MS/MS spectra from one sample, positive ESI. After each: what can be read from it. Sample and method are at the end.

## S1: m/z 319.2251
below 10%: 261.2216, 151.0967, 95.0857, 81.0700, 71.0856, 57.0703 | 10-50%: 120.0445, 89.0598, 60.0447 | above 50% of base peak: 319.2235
Composition C18H32NaO3+; not identified further. This ion alone may not settle the call. Retention time: 390 s.
Assigned peaks: 57.0703: C4H9+; 71.0856: C5H11+; 81.0700: C6H9+; 95.0857: C7H11+; 261.2216: C18H29O+ (loss of H3NaO2); 319.2235: precursor

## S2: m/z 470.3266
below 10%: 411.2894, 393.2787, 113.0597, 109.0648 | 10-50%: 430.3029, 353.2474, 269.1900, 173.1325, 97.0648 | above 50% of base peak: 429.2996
Composition C29H44NO4+; not identified further. This ion alone may not settle the call. Retention time: 399 s.
Assigned peaks: 97.0648: C6H9O+; 109.0648: C7H9O+; 113.0597: C6H9O2+; 173.1325: C13H17+; 269.1900: C19H25O+; 353.2474: C24H33O2+; 393.2787: C27H37O2+ (loss of C2H7NO2); 411.2894: C27H39O3+ (loss of C2H5NO); 429.2996: C27H41O4+ (loss of C2H3N)

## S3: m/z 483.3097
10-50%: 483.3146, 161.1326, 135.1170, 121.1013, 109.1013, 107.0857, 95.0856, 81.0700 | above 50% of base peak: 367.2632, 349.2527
Formula only (level 4): ion C30H43O5+; adduct uncertain. Retention time: 400 s.
Assigned peaks: 81.0700: C6H9+; 95.0856: C7H11+; 107.0857: C8H11+; 109.1013: C8H13+; 135.1170: C10H15+; 161.1326: C12H17+; 349.2527: C25H33O+; 367.2632: C25H35O2+; 483.3146: precursor

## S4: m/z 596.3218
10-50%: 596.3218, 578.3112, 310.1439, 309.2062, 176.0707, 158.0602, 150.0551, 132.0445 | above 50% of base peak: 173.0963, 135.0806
Composition C34H46NO8+; not identified further. Class: Benzene and substituted derivatives. Retention time: 404 s.
Assigned peaks: 132.0445: C8H6NO+; 135.0806: C9H11O+; 150.0551: C8H8NO2+; 158.0602: C10H8NO+; 173.0963: C12H13O+; 176.0707: C10H10NO2+; 309.2062: C18H29O4+; 310.1439: C19H20NO3+; 578.3112: C34H44NO7+ (loss of H2O); 596.3218: precursor

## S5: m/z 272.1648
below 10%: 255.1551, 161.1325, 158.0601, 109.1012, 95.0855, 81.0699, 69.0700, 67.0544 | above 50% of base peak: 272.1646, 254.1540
Composition C17H22NO2+; not identified further. Retention time: 411 s.
Assigned peaks: 67.0544: C5H7+; 109.1012: C8H13+; 158.0601: C10H8NO+; 254.1540: C17H20NO+ (loss of H2O); 272.1646: precursor

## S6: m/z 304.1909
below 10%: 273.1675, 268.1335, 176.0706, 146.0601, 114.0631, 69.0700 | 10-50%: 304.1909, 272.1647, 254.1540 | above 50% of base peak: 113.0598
Composition C18H26NO3+; not identified further. Retention time: 413 s.
Assigned peaks: 113.0598: C6H9O2+; 146.0601: C9H8NO+; 176.0706: C10H10NO2+; 254.1540: C17H20NO+ (loss of CH6O2); 272.1647: C17H22NO2+ (loss of CH4O); 304.1909: precursor

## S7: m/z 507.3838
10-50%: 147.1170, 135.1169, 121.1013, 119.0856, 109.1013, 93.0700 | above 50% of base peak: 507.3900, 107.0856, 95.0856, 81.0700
Unknown. Retention time: 417 s.

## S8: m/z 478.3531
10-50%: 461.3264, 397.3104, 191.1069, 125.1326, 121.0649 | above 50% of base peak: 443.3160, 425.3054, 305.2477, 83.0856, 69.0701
Composition C28H48NO5+; not identified further. Retention time: 426 s.
Assigned peaks: 69.0701: C5H9+; 83.0856: C6H11+; 121.0649: C8H9O+; 125.1326: C9H17+; 191.1069: C12H15O2+; 305.2477: C20H33O2+; 397.3104: C27H41O2+ (loss of CH7NO3); 425.3054: C28H41O3+ (loss of 2 H2O + NH3); 443.3160: C28H43O4+ (loss of H2O + NH3); 461.3264: C28H45O5+ (loss of NH3)

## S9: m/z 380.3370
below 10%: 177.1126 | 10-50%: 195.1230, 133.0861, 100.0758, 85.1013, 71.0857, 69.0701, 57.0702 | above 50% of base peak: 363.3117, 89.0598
Composition C20H46NO5+; not identified further. Retention time: 440 s.
Assigned peaks: 57.0702: C4H9+; 69.0701: C5H9+; 71.0857: C5H11+; 85.1013: C6H13+; 195.1230: C8H19O5+; 363.3117: C20H43O5+ (loss of NH3)

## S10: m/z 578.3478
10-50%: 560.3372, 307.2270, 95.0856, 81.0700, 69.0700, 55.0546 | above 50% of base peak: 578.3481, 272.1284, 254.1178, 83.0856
Tentative composition C35H48NO6+. Retention time: 453 s.
Assigned peaks: 55.0546: C4H7+; 69.0700: C5H9+; 81.0700: C6H9+; 83.0856: C6H11+; 95.0856: C7H11+; 254.1178: C16H16NO2+; 272.1284: C16H18NO3+; 307.2270: C19H31O3+; 560.3372: C35H46NO5+ (loss of H2O); 578.3481: precursor

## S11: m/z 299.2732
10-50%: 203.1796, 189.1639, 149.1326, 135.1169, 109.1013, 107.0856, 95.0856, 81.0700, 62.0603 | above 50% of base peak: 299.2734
Composition C22H35+; not identified further. Retention time: 459 s.
Assigned peaks: 81.0700: C6H9+; 95.0856: C7H11+; 107.0856: C8H11+; 109.1013: C8H13+; 135.1169: C10H15+; 149.1326: C11H17+; 189.1639: C14H21+; 203.1796: C15H23+ (loss of C7H12); 299.2734: precursor

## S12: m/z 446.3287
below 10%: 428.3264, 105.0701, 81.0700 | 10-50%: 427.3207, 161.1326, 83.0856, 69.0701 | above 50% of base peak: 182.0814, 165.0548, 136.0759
Composition C27H44NO4+; not identified further. Class: Carboxylic acids and derivatives. Retention time: 460 s.
Assigned peaks: 69.0701: C5H9+; 81.0700: C6H9+; 83.0856: C6H11+; 105.0701: C8H9+; 136.0759: C8H10NO+; 161.1326: C12H17+; 165.0548: C9H9O3+; 182.0814: C9H12NO3+

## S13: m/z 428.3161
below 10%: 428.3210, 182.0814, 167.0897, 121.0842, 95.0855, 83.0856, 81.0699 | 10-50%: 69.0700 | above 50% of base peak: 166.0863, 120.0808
[M+H]+ of FA 18:2 amide of phenylalanine, C27H41NO3; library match, given at the level the spectrum supports. Compound class: N-acyl amide. Retention time: 481 s.
Assigned peaks: 69.0700: C5H9+; 81.0699: C6H9+; 83.0856: C6H11+; 95.0855: C7H11+; 120.0808: C8H10N+; 166.0863: C9H12NO2+; 182.0814: C9H12NO3+; 428.3210: precursor

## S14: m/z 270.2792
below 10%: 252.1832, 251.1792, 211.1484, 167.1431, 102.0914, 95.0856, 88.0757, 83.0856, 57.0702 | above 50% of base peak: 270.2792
Composition C17H36NO+; not identified further. Retention time: 489 s.
Assigned peaks: 57.0702: C4H9+; 83.0856: C6H11+; 88.0757: C4H10NO+; 95.0856: C7H11+; 102.0914: C5H12NO+; 270.2792: precursor
Possible structures for C17H35NO [M+H]+ (probability): Heptadecanamide, CCCCCCCCCCCCCCCCC(N)=O (0.21); not listed (0.79)

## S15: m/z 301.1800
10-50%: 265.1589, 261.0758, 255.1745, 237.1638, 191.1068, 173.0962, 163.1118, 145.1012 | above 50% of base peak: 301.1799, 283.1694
Composition C19H25O3+; not identified further. Retention time: 496 s.
Assigned peaks: 145.1012: C11H13+; 163.1118: C11H15O+; 173.0962: C12H13O+; 191.1068: C12H15O2+; 237.1638: C18H21+ (loss of CH2O2 + H2O); 255.1745: C18H23O+ (loss of CH2O2); 265.1589: C19H21O+ (loss of 2 H2O); 283.1694: C19H23O2+ (loss of H2O); 301.1799: precursor

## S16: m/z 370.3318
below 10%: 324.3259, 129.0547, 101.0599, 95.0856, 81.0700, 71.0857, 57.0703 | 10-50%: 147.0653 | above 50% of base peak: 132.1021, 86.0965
Ion C22H44NO3+, likely [M+H]+ of C22H43NO3; structure open. Class: Carboxylic acids and derivatives. Retention time: 501 s.
Assigned peaks: 57.0703: C4H9+; 71.0857: C5H11+; 81.0700: C6H9+; 86.0965: C5H12N+; 95.0856: C7H11+; 101.0599: C5H9O2+; 129.0547: C6H9O3+; 132.1021: C6H14NO2+; 324.3259: C21H42NO+ (loss of CH2O2)
Possible structures for C22H43NO3 [M+H]+ (probability): Leu-C16:0, CCCCCCCCCCCCCCCC(=O)NC(CC(C)C)C(=O)O (0.30); N-Palmitoyl isoleucine, CCCCCCCCCCCCCCCC(=O)NC(C(=O)O)C(C)CC (0.09); not listed (0.61)

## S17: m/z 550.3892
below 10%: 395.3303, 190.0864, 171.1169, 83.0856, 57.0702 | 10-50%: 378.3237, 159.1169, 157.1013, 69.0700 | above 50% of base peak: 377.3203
Composition C35H52NO4+; not identified further. Class: Steroids and steroid derivatives. Retention time: 504 s.
Assigned peaks: 57.0702: C4H9+; 69.0700: C5H9+; 83.0856: C6H11+; 157.1013: C12H13+; 159.1169: C12H15+; 171.1169: C13H15+; 190.0864: C11H12NO2+; 377.3203: C28H41+; 395.3303: C28H43O+

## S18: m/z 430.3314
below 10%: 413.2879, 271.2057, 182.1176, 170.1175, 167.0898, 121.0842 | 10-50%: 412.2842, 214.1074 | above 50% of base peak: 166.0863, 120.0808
Ion C27H44NO3+, likely [M+H]+ of C27H43NO3; structure open. Class: Carboxylic acids and derivatives. Retention time: 506 s.
Assigned peaks: 120.0808: C8H10N+; 166.0863: C9H12NO2+; 170.1175: C9H16NO2+; 182.1176: C10H16NO2+; 271.2057: C19H27O+

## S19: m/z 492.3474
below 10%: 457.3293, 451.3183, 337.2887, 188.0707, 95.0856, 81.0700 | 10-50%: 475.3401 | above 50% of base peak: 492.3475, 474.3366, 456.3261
Tentative composition C32H46NO3+. Retention time: 512 s.
Assigned peaks: 81.0700: C6H9+; 95.0856: C7H11+; 188.0707: C11H10NO2+; 337.2887: C25H37+; 456.3261: C32H42NO+ (loss of 2 H2O); 474.3366: C32H44NO2+ (loss of H2O); 492.3475: precursor

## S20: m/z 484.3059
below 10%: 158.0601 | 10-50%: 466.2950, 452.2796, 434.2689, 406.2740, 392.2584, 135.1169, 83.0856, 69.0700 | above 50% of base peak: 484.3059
Composition C29H42NO5+; not identified further. Retention time: 512 s.
Assigned peaks: 69.0700: C5H9+; 83.0856: C6H11+; 135.1169: C10H15+; 158.0601: C10H8NO+; 392.2584: C26H34NO2+ (loss of C3H8O3); 406.2740: C27H36NO2+ (loss of C2H6O3); 434.2689: C28H36NO3+ (loss of CH6O2); 452.2796: C28H38NO4+ (loss of CH4O); 466.2950: C29H40NO4+ (loss of H2O); 484.3059: precursor

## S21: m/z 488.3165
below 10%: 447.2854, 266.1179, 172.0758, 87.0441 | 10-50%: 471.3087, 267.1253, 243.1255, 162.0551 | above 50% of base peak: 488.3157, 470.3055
Tentative composition C32H42NO3+. Retention time: 515 s.
Assigned peaks: 87.0441: C4H7O2+; 162.0551: C9H8NO2+; 172.0758: C11H10NO+; 243.1255: C15H17NO2+•; 266.1179: C17H16NO2+; 267.1253: C17H17NO2+•; 470.3055: C32H40NO2+ (loss of H2O); 488.3157: precursor
Possible structures for C32H41NO3 [M+H]+ (probability): Oteromycin, CC=C(C)C=C(C)C1C(C)=CC2(C)CC(C)CCC2C1C(=O)C1=CC(O)(Cc2ccccc2)NC1=O (0.19); not listed (0.81)

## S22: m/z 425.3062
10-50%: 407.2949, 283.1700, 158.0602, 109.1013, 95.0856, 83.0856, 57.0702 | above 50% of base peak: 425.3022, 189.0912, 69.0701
Unknown. Retention time: 517 s.

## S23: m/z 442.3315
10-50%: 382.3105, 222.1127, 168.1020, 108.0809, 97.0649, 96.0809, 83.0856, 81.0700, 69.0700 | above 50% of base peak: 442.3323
Composition C28H44NO3+; not identified further. Retention time: 525 s.
Assigned peaks: 69.0700: C5H9+; 81.0700: C6H9+; 83.0856: C6H11+; 96.0809: C6H10N+; 97.0649: C6H9O+; 108.0809: C7H10N+; 168.1020: C9H14NO2+; 222.1127: C12H16NO3+; 382.3105: C26H40NO+ (loss of C2H4O2); 442.3323: precursor

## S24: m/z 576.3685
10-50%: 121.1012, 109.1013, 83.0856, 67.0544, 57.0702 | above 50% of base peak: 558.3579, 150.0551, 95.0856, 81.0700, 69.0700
Precursor ion composition C36H50NO5+; no structure assigned. Retention time: 530 s.
Assigned peaks: 57.0702: C4H9+; 67.0544: C5H7+; 69.0700: C5H9+; 81.0700: C6H9+; 83.0856: C6H11+; 95.0856: C7H11+; 109.1013: C8H13+; 150.0551: C8H8NO2+; 558.3579: C36H48NO4+ (loss of H2O)

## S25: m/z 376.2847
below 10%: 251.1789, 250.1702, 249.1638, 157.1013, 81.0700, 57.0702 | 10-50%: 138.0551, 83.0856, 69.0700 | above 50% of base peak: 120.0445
Composition C23H38NO3+; not identified further. Class: Benzene and substituted derivatives. Retention time: 531 s.
Assigned peaks: 57.0702: C4H9+; 69.0700: C5H9+; 81.0700: C6H9+; 83.0856: C6H11+; 120.0445: C7H6NO+; 138.0551: C7H8NO2+; 157.1013: C12H13+

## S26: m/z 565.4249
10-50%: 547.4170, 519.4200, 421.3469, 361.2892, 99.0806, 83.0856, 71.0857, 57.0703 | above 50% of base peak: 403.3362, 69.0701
Composition C37H57O4+; not identified further. Retention time: 534 s.
Assigned peaks: 57.0703: C4H9+; 69.0701: C5H9+; 71.0857: C5H11+; 83.0856: C6H11+; 99.0806: C6H11O+; 361.2892: C27H37+; 403.3362: C30H43+; 421.3469: C30H45O+; 519.4200: C36H55O2+ (loss of CH2O2)

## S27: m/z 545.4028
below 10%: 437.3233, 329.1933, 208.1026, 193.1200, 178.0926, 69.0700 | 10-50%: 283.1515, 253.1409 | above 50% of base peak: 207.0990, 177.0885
No annotation. Retention time: 534 s.

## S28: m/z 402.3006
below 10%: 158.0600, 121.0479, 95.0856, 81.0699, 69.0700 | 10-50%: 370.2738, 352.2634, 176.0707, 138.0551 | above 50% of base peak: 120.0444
Composition C25H40NO3+; not identified further. Retention time: 537 s.
Assigned peaks: 95.0856: C7H11+; 120.0444: C7H6NO+; 138.0551: C7H8NO2+; 158.0600: C10H8NO+; 176.0707: C10H10NO2+; 352.2634: C24H34NO+ (loss of CH6O2); 370.2738: C24H36NO2+ (loss of CH4O)

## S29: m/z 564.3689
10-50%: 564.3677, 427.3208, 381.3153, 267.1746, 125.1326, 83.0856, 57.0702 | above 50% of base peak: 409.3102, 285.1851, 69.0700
Precursor ion composition C35H50NO5+; no structure assigned. Retention time: 540 s.
Assigned peaks: 57.0702: C4H9+; 69.0700: C5H9+; 83.0856: C6H11+; 125.1326: C9H17+; 267.1746: C19H23O+; 285.1851: C19H25O2+; 381.3153: C27H41O+; 409.3102: C28H41O2+; 427.3208: C28H43O3+; 564.3677: precursor

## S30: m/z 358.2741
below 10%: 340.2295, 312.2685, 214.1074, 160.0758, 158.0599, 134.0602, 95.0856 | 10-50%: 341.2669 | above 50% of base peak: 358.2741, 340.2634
Tentative composition C23H36NO2+. This ion alone may not settle the call. Retention time: 546 s.
Assigned peaks: 95.0856: C7H11+; 134.0602: C8H8NO+; 158.0599: C10H8NO+; 160.0758: C10H10NO+; 340.2634: C23H34NO+ (loss of H2O); 358.2741: precursor

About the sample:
Source: Alternaria
MS platform: Q Exactive
Extract: ethyl acetate
Method: C18 reverse phase, positive ESI, Q Exactive
Time: 3 weeks
Material: fungal culture extract
Dataset: Chemical and Genetic Fungal Diversity
